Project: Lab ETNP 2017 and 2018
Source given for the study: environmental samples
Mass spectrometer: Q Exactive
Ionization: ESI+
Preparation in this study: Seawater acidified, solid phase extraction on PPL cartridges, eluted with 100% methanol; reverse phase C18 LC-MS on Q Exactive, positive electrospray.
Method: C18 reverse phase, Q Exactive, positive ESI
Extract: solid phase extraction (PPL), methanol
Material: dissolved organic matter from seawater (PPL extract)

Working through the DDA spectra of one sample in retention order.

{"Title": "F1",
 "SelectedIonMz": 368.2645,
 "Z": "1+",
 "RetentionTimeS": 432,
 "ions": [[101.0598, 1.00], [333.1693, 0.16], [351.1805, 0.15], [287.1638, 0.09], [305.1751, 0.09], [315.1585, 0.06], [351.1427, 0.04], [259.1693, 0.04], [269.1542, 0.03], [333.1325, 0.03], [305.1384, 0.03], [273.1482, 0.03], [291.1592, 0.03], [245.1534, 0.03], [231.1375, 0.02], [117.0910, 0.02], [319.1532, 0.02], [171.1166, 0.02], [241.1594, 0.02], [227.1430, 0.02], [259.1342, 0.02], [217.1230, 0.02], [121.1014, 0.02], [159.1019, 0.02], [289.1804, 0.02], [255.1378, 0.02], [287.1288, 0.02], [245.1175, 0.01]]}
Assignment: C17H38NO7+; most likely C17H34O7 as [M+NH4]+. No structure assigned.
Assigned peaks: 101.0598 C5H9O2+

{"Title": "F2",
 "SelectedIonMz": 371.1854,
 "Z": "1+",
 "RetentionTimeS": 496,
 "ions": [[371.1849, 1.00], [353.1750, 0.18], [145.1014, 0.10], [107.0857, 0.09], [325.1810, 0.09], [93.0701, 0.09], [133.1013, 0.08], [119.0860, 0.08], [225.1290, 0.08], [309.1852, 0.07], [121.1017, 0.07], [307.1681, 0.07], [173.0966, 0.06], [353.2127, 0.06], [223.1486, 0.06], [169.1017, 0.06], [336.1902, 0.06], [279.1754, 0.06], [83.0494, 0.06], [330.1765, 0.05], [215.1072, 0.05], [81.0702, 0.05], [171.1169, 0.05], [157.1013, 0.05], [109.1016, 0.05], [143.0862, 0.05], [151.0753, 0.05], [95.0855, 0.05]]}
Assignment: Composition C22H27O5+; not identified further.
Assigned peaks: 371.1849 C22H27O5+ (precursor); 353.1750 C22H25O4+; 325.1810 C21H25O3+; 309.1852 C21H25O2+; 279.1754 C20H23O+; 223.1486 C17H19+; 215.1072 C14H15O2+; 173.0966 C12H13O+; 171.1169 C13H15+; 169.1017 C13H13+; 157.1013 C12H13+; 151.0753 C9H11O2+; 145.1014 C11H13+; 143.0862 C11H11+; 133.1013 C10H13+; 121.1017 C9H13+; 119.0860 C9H11+; 109.1016 C8H13+; 107.0857 C8H11+; 95.0855 C7H11+; 93.0701 C7H9+; 83.0494 C5H7O+; 81.0702 C6H9+

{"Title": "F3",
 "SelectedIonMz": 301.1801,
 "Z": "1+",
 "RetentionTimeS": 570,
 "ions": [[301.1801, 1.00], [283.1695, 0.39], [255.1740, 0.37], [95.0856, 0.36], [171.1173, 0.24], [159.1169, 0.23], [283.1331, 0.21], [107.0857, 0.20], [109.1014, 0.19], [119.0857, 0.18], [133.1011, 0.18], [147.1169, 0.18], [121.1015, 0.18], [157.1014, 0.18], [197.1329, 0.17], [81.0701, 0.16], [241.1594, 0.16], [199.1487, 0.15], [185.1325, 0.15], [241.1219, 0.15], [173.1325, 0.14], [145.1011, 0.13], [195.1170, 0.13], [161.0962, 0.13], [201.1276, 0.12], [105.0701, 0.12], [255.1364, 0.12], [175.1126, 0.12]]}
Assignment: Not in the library, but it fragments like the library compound (CC1=C2CCC(C)C3(COC(c4ccoc4)C3=O)C2CC(=O)C1) offset by -13.9793 = +H2 -O. So [M+H]+ of C19H24O3. The link is tentative.
Assigned peaks: 301.1801 C19H25O3+ (precursor); 283.1695 C19H23O2+; 255.1740 C18H23O+; 241.1594 C17H21O+; 201.1276 C14H17O+; 199.1487 C15H19+; 197.1329 C15H17+; 195.1170 C15H15+; 185.1325 C14H17+; 175.1126 C12H15O+; 173.1325 C13H17+; 171.1173 C13H15+; 161.0962 C11H13O+; 159.1169 C12H15+; 157.1014 C12H13+; 147.1169 C11H15+; 145.1011 C11H13+; 133.1011 C10H13+; 121.1015 C9H13+; 119.0857 C9H11+; 109.1014 C8H13+; 107.0857 C8H11+; 105.0701 C8H9+; 95.0856 C7H11+; 81.0701 C6H9+

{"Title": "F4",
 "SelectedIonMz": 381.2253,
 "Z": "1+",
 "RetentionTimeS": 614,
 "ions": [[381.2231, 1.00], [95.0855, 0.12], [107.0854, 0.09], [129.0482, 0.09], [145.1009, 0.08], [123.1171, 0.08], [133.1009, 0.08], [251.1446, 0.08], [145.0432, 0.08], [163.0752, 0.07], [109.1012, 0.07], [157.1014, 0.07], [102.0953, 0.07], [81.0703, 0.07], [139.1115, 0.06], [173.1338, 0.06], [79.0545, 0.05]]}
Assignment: C19H34NaO6+; most likely C19H34O6 as [M+Na]+. No structure assigned. Class: Fatty Acyls. Another ion of the same compound would help confirm this.
Assigned peaks: 381.2231 C19H34NaO6+ (precursor); 163.0752 C10H11O2+; 157.1014 C12H13+; 145.1009 C11H13+; 139.1115 C9H15O+; 133.1009 C10H13+; 123.1171 C9H15+; 109.1012 C8H13+; 107.0854 C8H11+; 95.0855 C7H11+; 81.0703 C6H9+; 79.0545 C6H7+
